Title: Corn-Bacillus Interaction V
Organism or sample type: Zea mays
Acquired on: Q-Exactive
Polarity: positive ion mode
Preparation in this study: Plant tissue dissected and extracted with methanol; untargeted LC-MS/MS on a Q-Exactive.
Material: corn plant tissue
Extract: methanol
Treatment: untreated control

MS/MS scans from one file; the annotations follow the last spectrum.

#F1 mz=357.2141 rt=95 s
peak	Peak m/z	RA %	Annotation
1	83.0613	9	C4H7N2+
2	84.0452	19	C4H6NO+
3	84.0816	12	C5H10N+
4	85.0291	9	C4H5O2+
5	86.0965	57	C5H12N+
6	116.0706	100	C5H10NO2+
7	127.0880	11
8	129.0674	14
9	129.1036	11
10	141.0676	10
11	155.0833	13
12	157.1357	10
13	169.1360	12
14	175.1098	8
15	196.1446	46	C10H18N3O+
16	197.1287	41	C10H17N2O2+
17	201.1262	12
18	214.1550	39	C10H20N3O2+
19	224.1393	23	C11H18N3O2+
20	225.1251	5
21	242.1504	16	C11H20N3O3+
22	244.1313	5
#F2 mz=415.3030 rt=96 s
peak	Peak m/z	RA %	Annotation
1	86.0965	76	C5H12N+
2	120.0827	5
3	127.0407	5
4	130.0864	13	C6H12NO2+
5	136.0775	7
6	143.1179	7	C7H15N2O+
7	144.0676	6
8	148.0624	5	C6H6N5+
9	156.1154	11
10	161.0923	9	C6H13N2O3+
11	163.0409	4
12	171.1130	7	C8H15N2O2+
13	172.1081	21	C7H14N3O2+
14	183.1520	5
15	189.1375	5
16	199.1805	18	C11H23N2O+
17	201.1236	14	C9H17N2O3+
18	227.1759	7	C12H23N2O2+
19	247.1330	7
20	285.1913	12	C13H25N4O3+
21	373.1480	7
22	415.3028	100	C19H39N6O4+ (precursor)
#F3 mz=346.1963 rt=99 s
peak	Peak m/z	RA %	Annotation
1	84.0445	21	C4H6NO+
2	86.0965	100	C5H12N+
3	87.1007	6
4	102.0551	11	C4H8NO2+
5	104.0706	29	C4H10NO2+
6	116.0707	9	C5H10NO2+
7	129.0658	7	C5H9N2O2+
8	144.0655	43	C6H10NO3+
9	148.0392	18	C8H6NO2+
10	157.1337	72	C8H17N2O+
11	158.1373	6
12	162.0761	63	C6H12NO4+
13	163.0794	5
14	166.0498	6	C8H8NO3+
15	185.1288	13	C9H17N2O2+
16	185.1647	10	C10H21N2O+
17	196.1445	16	C10H18N3O+
18	197.1287	19	C10H17N2O2+
19	201.1247	5
20	213.1599	6	C11H21N2O2+
21	215.1393	18	C10H19N2O3+
22	224.1431	5
#F4 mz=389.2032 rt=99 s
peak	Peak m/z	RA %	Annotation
1	84.0445	9	C4H6NO+
2	84.0816	5	C5H10N+
3	86.0965	100	C5H12N+
4	87.0999	6
5	102.0551	6	C4H8NO2+
6	116.0707	6	C5H10NO2+
7	129.1021	11	C6H13N2O+
8	134.0811	9	C5H12NO3+
9	141.1022	15	C7H13N2O+
10	144.0656	17	C6H10NO3+
11	149.0234	67	C8H5O3+
12	155.1179	23	C8H15N2O+
13	162.0761	23	C6H12NO4+
14	167.0339	6	C8H7O4+
15	170.0812	19	C8H12NO3+
16	183.1127	21	C9H15N2O2+
17	200.1393	96	C9H18N3O2+
18	201.1260	10	C12H15N3+•
19	201.1451	10
20	228.0866	21	C10H14NO5+
21	228.1343	17	C10H18N3O3+
22	244.1089	6	C13H14N3O2+
#F5 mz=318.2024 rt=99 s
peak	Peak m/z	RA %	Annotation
1	86.0965	25	C5H12N+
2	87.0554	3
3	101.0709	14	C4H9N2O+
4	104.0706	4
5	114.0915	3
6	120.0810	4	C8H10N+
7	130.0652	9	C9H8N+
8	142.1227	6	C8H16NO+
9	143.1177	9	C7H15N2O+
10	146.0598	7	C9H8NO+
11	173.0921	4	C7H13N2O3+
12	173.1285	9	C8H17N2O2+
13	187.1441	100	C9H19N2O2+
14	188.0706	19
15	188.1476	12
16	205.0975	3
17	215.1392	17	C10H19N2O3+
18	243.0762	5
19	260.1020	3
20	277.1289	7
21	285.0858	7
22	302.1227	7
#F6 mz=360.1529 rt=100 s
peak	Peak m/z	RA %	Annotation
1	84.0445	6	C4H6NO+
2	85.0285	23	C4H5O2+
3	86.0965	100	C5H12N+
4	87.0998	5
5	97.0283	6	C5H5O2+
6	102.0549	7	C4H8NO2+
7	118.0863	6	C5H12NO2+
8	127.0389	15	C6H7O3+
9	144.0654	13	C6H10NO3+
10	145.0496	18	C6H9O4+
11	148.0603	8	C5H10NO4+
12	162.0762	26	C6H12NO4+
13	163.0775	5
14	164.0341	16	C8H6NO3+
15	173.1286	34	C8H17N2O2+
16	185.1649	42	C10H21N2O+
17	186.1710	6
18	213.1599	17	C11H21N2O2+
19	215.1392	8	C10H19N2O3+
20	241.0720	6
21	247.1286	5	C10H19N2O5+
22	360.1533	96	C16H23N3NaO5+ (precursor)
#F7 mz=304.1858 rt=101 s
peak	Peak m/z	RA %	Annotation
1	84.0453	7	C4H6NO+
2	84.0816	4	C5H10N+
3	85.0291	4	C4H5O2+
4	86.0965	40	C5H12N+
5	87.0556	9	C3H7N2O+
6	87.1003	3
7	97.0293	3
8	104.0717	9
9	110.0726	6
10	120.0816	4	C8H10N+
11	128.1087	5
12	129.1036	4
13	144.0672	6
14	166.0514	4
15	173.1285	100	C8H17N2O2+
16	174.1321	10
17	188.0727	5
18	201.1263	18	C12H15N3+•
19	238.0408	3
20	264.0220	11
21	276.1864	5
22	282.0280	12
#F8 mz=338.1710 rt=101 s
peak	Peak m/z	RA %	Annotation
1	85.0285	7	C4H5O2+
2	105.0183	9	C3H5O4+
3	115.0866	31	C5H11N2O+
4	120.0669	10
5	120.0808	59	C8H10N+
6	121.0856	7
7	130.0668	11
8	136.0757	66	C8H10NO+
9	137.0596	18	C8H9O2+
10	143.0817	13	C6H11N2O2+
11	145.0303	12
12	146.0601	9	C9H8NO+
13	147.0443	8	C9H7O2+
14	177.0546	43	C10H9O3+
15	179.0702	54	C10H11O3+
16	191.1178	27	C11H15N2O+
17	196.0968	100	C10H14NO3+
18	197.1001	13
19	239.1367	15
20	267.1338	11	C13H19N2O4+ (C3H5NO lost)
21	296.1579	30
22	338.1677	12	C16H24N3O5+ (precursor)
#F9 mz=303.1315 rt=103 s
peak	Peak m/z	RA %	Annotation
1	84.0815	5	C5H10N+
2	85.0285	25	C4H5O2+
3	86.0965	50	C5H12N+
4	97.0283	10	C5H5O2+
5	109.0295	6
6	110.0724	8
7	120.0821	6
8	123.0452	7
9	127.0388	9	C6H7O3+
10	129.1035	7
11	140.0706	13	C7H10NO2+
12	157.1337	21	C8H17N2O+
13	165.0572	7	C12H7N+•
14	170.0945	5	C10H13NNa+
15	172.1107	6	C10H15NNa+
16	173.1286	23	C8H17N2O2+
17	178.0884	6
18	182.0811	27	C9H12NO3+
19	183.0868	8
20	185.1671	6
21	206.0814	11	C11H12NO3+ (C3H8NNaO lost)
22	303.1309	100	C14H20N2NaO4+ (precursor)
#F10 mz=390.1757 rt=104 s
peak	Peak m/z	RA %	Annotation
1	85.0285	9	C4H5O2+
2	86.0964	8
3	105.0699	15	C8H9+
4	120.0808	5
5	133.0648	26	C9H9O+
6	134.0681	4
7	144.0655	5
8	145.0495	3
9	149.0233	28	C8H5O3+
10	161.0597	100	C10H9O2+
11	162.0631	12
12	162.0762	6	C6H12NO4+
13	183.1490	9
14	187.1077	3
15	193.0858	53	C11H13O3+
16	194.0892	8
17	201.1235	5
18	211.0967	11	C11H15O4+
19	211.1440	29
20	229.1546	28
21	244.1078	6
22	346.1371	4
#F11 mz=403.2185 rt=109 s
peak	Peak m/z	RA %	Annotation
1	84.0445	6	C4H6NO+
2	86.0965	100	C5H12N+
3	87.0998	6
4	101.0710	7	C4H9N2O+
5	102.0550	3
6	129.0657	4
7	144.0655	19	C6H10NO3+
8	157.1337	2
9	162.0761	40	C6H12NO4+
10	163.0796	3
11	173.1284	4
12	197.1284	6	C10H17N2O2+
13	201.1231	3
14	203.1393	2
15	217.1584	3
16	224.0590	2
17	242.1497	4	C11H20N3O3+
18	275.1598	17	C12H23N2O5+
19	276.1626	3
#F12 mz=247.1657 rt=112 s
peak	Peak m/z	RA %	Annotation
1	75.0636	2
2	84.0446	8	C4H6NO+
3	84.0809	4
4	86.0965	58	C5H12N+
5	87.0999	5
6	101.0710	4
7	104.0527	3
8	105.0335	5	C7H5O+
9	120.0807	5	C8H10N+
10	124.0870	10
11	144.1020	3
12	146.1176	100	C7H16NO2+
13	147.1211	9
14	161.1286	3
15	163.0384	2
16	169.1332	3
17	170.0929	2
18	187.1441	23	C9H19N2O2+ (C2H4O2 lost)
19	188.1477	3
20	215.1391	3
21	229.1544	5	C11H21N2O3+ (H2O lost)
22	247.1651	16	C11H23N2O4+ (precursor)
#F13 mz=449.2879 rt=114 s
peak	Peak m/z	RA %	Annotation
1	86.0965	42	C5H12N+
2	112.0882	3
3	116.0721	3
4	120.0808	43	C8H10N+
5	121.0841	4
6	130.0863	15	C6H12NO2+
7	136.0776	4
8	172.1080	23	C7H14N3O2+
9	173.0944	6	C10H11N3+•
10	189.1350	5	C7H17N4O2+
11	190.0976	17	C10H12N3O+
12	199.1445	4	C10H19N2O2+
13	233.1649	20	C14H21N2O+
14	234.1682	4
15	261.1595	5	C15H21N2O2+
16	287.0594	6
17	319.1761	15	C16H23N4O3+
18	320.1805	3
19	331.1320	3
20	336.2072	3	C21H26N3O+
21	432.2607	5	C22H34N5O4+ (NH3 lost)
22	449.2873	100	C22H37N6O4+ (precursor)
#F14 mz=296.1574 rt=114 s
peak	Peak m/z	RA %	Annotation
1	84.0453	2	C4H6NO+
2	86.0974	4	C5H12N+
3	107.0504	3
4	110.0725	2
5	119.0507	2
6	120.0809	38	C8H10N+
7	121.0842	3
8	129.1038	2
9	136.0758	12	C8H10NO+
10	137.0614	2
11	137.0809	2
12	147.0459	2
13	150.0581	4
14	177.0551	2
15	179.0704	9	C10H11O3+
16	180.0743	2
17	196.0968	15	C10H14NO3+
18	197.1006	4
19	204.9364	1
20	232.9283	7
21	250.9388	6
22	296.1575	100	C12H23N3NaO4+ (precursor)
#F15 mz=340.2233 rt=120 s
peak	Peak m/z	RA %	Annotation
1	86.0965	41	C5H12N+
2	97.1012	4
3	98.0601	11	C5H8NO+
4	116.0706	15	C5H10NO2+
5	126.0549	7	C6H8NO2+
6	129.1023	2
7	130.0863	71	C6H12NO2+
8	131.0899	5
9	143.1067	9	C8H15O2+
10	145.0283	2
11	177.0546	6	C10H9O3+
12	178.0589	3
13	183.1493	57	C10H19N2O+
14	184.1527	8
15	199.1804	8	C11H23N2O+
16	211.1442	52	C11H19N2O2+
17	212.1477	8
18	227.1392	100	C11H19N2O3+
19	227.1755	5	C12H23N2O2+
20	228.1426	14
21	340.2226	11	C17H30N3O4+ (precursor)
#F16 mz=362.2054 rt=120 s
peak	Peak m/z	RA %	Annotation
1	84.0444	2	C4H6NO+
2	86.0965	13	C5H12N+
3	116.0706	3	C5H10NO2+
4	120.0808	2	C8H10N+
5	126.0551	4	C6H8NO2+
6	130.0862	2	C6H12NO2+
7	144.0652	2	C6H10NO3+
8	146.1176	9	C7H16NO2+
9	154.0519	3	C10H6N2+•
10	157.0987	1
11	171.0766	3	C7H11N2O3+
12	173.1284	3	C8H17N2O2+
13	186.0787	2	C11H10N2O+•
14	189.0870	8	C7H13N2O4+
15	201.1260	2	C12H18NaO+
16	204.0870	5	C9H13N2NaO2+•
17	217.0821	5	C9H12N3NaO2+•
18	249.1218	3	C11H18N2NaO3+
19	255.0044	2
20	298.0228	7
21	316.0333	4
22	362.2052	100	C17H29N3NaO4+ (precursor)
#F17 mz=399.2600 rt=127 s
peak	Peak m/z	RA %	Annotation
1	86.0965	55	C5H12N+
2	98.0601	11	C5H8NO+
3	120.0809	9	C8H10N+
4	126.0552	7	C6H8NO2+
5	136.0757	6	C8H10NO+
6	147.0442	8	C9H7O2+
7	167.0705	10	C9H11O3+
8	169.1336	100	C9H17N2O+
9	170.1369	9
10	183.1493	77	C10H19N2O+
11	184.1525	8
12	189.1234	37	C8H17N2O3+
13	197.1285	69	C10H17N2O2+
14	198.1322	8
15	199.1808	10	C11H23N2O+
16	211.1441	91	C11H19N2O2+
17	212.1480	11
18	286.1757	80	C13H24N3O4+
19	287.1791	15
20	310.2121	20	C16H28N3O3+ (C3H7NO2 lost)
21	383.1485	8
22	399.2602	51	C19H35N4O5+ (precursor)
#F18 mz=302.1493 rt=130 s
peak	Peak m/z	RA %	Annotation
1	84.0809	6
2	85.0286	6
3	86.0966	17
4	114.0550	21
5	116.0706	21
6	120.0808	8
7	125.0724	4
8	129.1022	13
9	130.0652	15
10	132.0809	23	C9H10N+
11	143.1194	3
12	144.0808	16	C10H10N+
13	159.0918	100	C10H11N2+
14	160.0952	14
15	170.0600	26	C11H8NO+
16	171.0787	6
17	172.0783	7
18	257.1281	7	C15H17N2O2+ (CH3NO lost)
19	285.0941	3
20	285.1229	62	C16H17N2O3+ (NH3 lost)
21	286.1270	14
22	302.1493	10	C16H20N3O3+ (precursor)
#F19 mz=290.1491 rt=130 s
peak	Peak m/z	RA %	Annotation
1	84.9597	2
2	86.0965	3
3	102.0550	22	C4H8NO2+
4	120.0808	4	C8H10N+
5	130.0649	3
6	132.0808	27	C9H10N+
7	133.0842	3
8	144.0809	43	C10H10N+
9	145.0842	6
10	159.0918	100	C10H11N2+
11	160.0954	13
12	170.0601	35	C11H8NO+
13	171.0635	5
14	213.1033	3
15	231.1129	5	C13H15N2O2+ (C2H5NO lost)
16	273.1230	50	C15H17N2O3+ (NH3 lost)
17	274.1264	12
#F20 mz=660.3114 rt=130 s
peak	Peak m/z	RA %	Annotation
1	117.0336	3
2	145.0284	22	C9H5O2+
3	146.0322	3
4	177.0547	100	C10H9O3+
5	178.0580	11
6	233.1285	5	C13H17N2O2+
7	234.1125	35	C13H16NO3+
8	235.1160	6
9	248.1277	3
10	304.2014	7	C17H26N3O2+
11	305.1813	5
12	322.2124	13	C17H28N3O3+
13	324.1884	2
14	332.1326	8	C14H22NO8+
15	461.2484	9	C21H37N2O9+
16	484.2654	9	C23H38N3O8+
17	485.2695	2
18	498.2597	10	C27H36N3O6+
19	499.2634	4
20	631.3193	3
21	643.3182	4
22	660.3126	26	C33H46N3O11+ (precursor)

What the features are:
F1 (357.2141): Ion C16H29N4O5+, likely [M+H]+ of C16H28N4O5; structure open. Likely class: Carboxylic acids and derivatives.
Ranked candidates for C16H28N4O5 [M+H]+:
0.46 Gln-Leu-Pro, CC(C)CC(NC(=O)C(N)CCC(N)=O)C(=O)N1CCCC1C(=O)O
0.12 Gln-Ile-Pro, CCC(C)C(NC(=O)C(N)CCC(N)=O)C(=O)N1CCCC1C(=O)O
0.42 something else
F2 (415.3030): Ion C19H39N6O4+, likely [M+H]+ of C19H38N6O4; structure open.
F3 (346.1963): Ion C15H28N3O6+, likely [M+H]+ of C15H27N3O6; structure open. Estimated probability 0.91.
F4 (389.2032): Ion C16H29N4O7+, likely [M+H]+ of C16H28N4O7; structure open.
F5 (318.2024): Ion C14H28N3O5+, likely [M+H]+ of C14H27N3O5; structure open. Estimated probability 0.98.
F6 (360.1529): Ion C16H23N3NaO5+, likely [M+Na]+ of C16H23N3O5; structure open. Likely class: Polypeptides. This ion alone may not settle the call. Estimated probability 0.93.
F7 (304.1858): Ion C13H26N3O5+, likely [M+H]+ of C13H25N3O5; structure open.
F8 (338.1710): Ion C16H24N3O5+, likely [M+H]+ of C16H23N3O5; structure open. Likely class: Polypeptides. Estimated probability 0.93.
Ranked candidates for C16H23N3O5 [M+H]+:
0.19 COC(=O)C(Cc1ccc(O)cc1)NC(=O)C(C)NC(=O)C(C)N (in silico)
0.81 something else
F9 (303.1315): Ion C14H20N2NaO4+, likely [M+Na]+ of C14H20N2O4; structure open. Likely class: Carboxylic acids and derivatives. This ion alone may not settle the call. Estimated probability 0.90.
F10 (390.1757): Ion formula C17H28NO9+; adduct and structure open.
F11 (403.2185): Ion C17H31N4O7+, likely [M+H]+ of C17H30N4O7; structure open.
F12 (247.1657): Ion C11H23N2O4+, likely [M+H]+ of C11H22N2O4; structure open. Estimated probability 0.96.
Ranked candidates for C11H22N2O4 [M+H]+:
0.07 CCC(C)C(NC(=O)C(N)C(C)O)C(=O)OC (in silico)
0.06 COC(=O)C(CC(C)C)NC(=O)C(N)C(C)O (in silico)
0.87 something else
F13 (449.2879): Ion C22H37N6O4+, likely [M+H]+ of C22H36N6O4; structure open. Likely class: Polypeptides. Estimated probability 0.99.
F14 (296.1574): Ion C12H23N3NaO4+, likely [M+Na]+ of C12H23N3O4; structure open. Likely class: Carboxylic acids and derivatives. This ion alone may not settle the call. Estimated probability 0.92.
F15 (340.2233): Ion C17H30N3O4+, likely [M+H]+ of C17H29N3O4; structure open.
Ranked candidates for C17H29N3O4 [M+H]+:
0.11 COC(=O)C1CCCN1C(=O)C1CCCN1C(=O)C(N)CC(C)C (in silico)
0.89 something else
F16 (362.2054): Ion C17H29N3NaO4+, likely [M+Na]+ of C17H29N3O4; structure open. This ion alone may not settle the call.
F17 (399.2600): Ion C19H35N4O5+, likely [M+H]+ of C19H34N4O5; structure open. Likely class: Polypeptides.
Ranked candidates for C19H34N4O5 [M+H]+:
0.07 CCC(C)C(N)C(=O)N1CCCC1C(=O)NC(C(=O)NC(C)C(=O)O)C(C)C (in silico)
0.06 CC(C)CC(N)C(=O)N1CCCC1C(=O)NC(C(=O)NC(C)C(=O)O)C(C)C (in silico)
0.87 something else
F18 (302.1493): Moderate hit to trp-pro, NC(Cc1c[nH]c2ccccc12)C(=O)N1CCCC1C(=O)O; C16H19N3O3 as [M+H]+. The formula is firmer than the structure. Compound class: Carboxylic acids and derivatives.
F19 (290.1491): Ion C15H20N3O3+, likely [M+H]+ of C15H19N3O3; structure open. Likely class: Carboxylic acids and derivatives.
Ranked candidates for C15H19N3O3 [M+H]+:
0.21 CC(C)(NC(=O)C(N)Cc1c[nH]c2ccccc12)C(=O)O
0.07 COC(=O)C(C)NC(=O)C(N)Cc1c[nH]c2ccccc12
0.72 something else
F20 (660.3114): Ion C33H46N3O11+, likely [M+H]+ of C33H45N3O11; structure open.
Ranked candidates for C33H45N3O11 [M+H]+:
0.06 COc1cc(C=CC(=O)NCCCNCCCCNC(=O)C=Cc2ccc(OC3OC(CO)C(O)C(O)C3O)c(OC)c2)ccc1O (in silico)
0.04 COc1cc(C=CC(=O)NCCCCNCCCNC(=O)C=Cc2ccc(OC3OC(CO)C(O)C(O)C3O)c(OC)c2)ccc1O (in silico)
0.90 something else
